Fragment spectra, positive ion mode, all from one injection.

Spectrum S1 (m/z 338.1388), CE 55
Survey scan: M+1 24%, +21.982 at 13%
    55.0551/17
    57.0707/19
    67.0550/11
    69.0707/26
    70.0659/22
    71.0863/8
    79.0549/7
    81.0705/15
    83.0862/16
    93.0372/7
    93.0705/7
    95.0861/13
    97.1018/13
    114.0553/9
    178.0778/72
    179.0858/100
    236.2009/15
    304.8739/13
Ion formula C20H20NO4+; adduct and structure open. Likely class: Fluorenes. Estimated probability 1.00. Observed at 10.9 min.
Fragment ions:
- 179.0858 C14H11+
- 178.0778 C14H10+•
- 114.0553 C5H8NO2+
- 97.1018 C7H13+
- 95.0861 C7H11+
- 93.0705 C7H9+
- 83.0862 C6H11+
- 81.0705 C6H9+
- 79.0549 C6H7+
- 71.0863 C5H11+
- 70.0659 C4H8N+
- 69.0707 C5H9+
- 67.0550 C5H7+
- 57.0707 C4H9+
- 55.0551 C4H7+

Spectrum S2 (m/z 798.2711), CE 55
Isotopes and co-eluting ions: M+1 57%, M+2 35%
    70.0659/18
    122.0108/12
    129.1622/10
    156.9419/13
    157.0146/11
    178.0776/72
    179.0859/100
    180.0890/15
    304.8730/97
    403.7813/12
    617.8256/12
No annotation. Observed at 10.9 min.

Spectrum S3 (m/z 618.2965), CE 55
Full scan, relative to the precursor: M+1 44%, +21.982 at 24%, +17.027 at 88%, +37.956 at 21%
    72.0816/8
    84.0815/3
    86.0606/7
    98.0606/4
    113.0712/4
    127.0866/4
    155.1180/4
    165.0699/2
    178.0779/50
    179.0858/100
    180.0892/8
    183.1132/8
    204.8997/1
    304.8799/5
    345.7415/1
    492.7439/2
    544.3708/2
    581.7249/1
Formula only (level 4): C28H37F2N9O5, [M+H]+. Observed at 10.9 min.
Fragment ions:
- 183.1132 C9H15N2O2+
- 178.0779 C9H9FN3+
- 98.0606 C5H8NO+
- 86.0606 C4H8NO+
- 72.0816 C4H10N+

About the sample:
Organism: Bacteroides fragilis
Mass spectrometer: Thermo Q-Exactive HF
Study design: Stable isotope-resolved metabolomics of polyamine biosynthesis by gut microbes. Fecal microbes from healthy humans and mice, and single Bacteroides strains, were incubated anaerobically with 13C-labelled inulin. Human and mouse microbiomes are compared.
Run details: method: Fmoc-derivatization-LC-HRMS; material: microbial cells; treatment: 13C-labelled inulin tracer; strain: ATCC 25285; time: 24 h
Study: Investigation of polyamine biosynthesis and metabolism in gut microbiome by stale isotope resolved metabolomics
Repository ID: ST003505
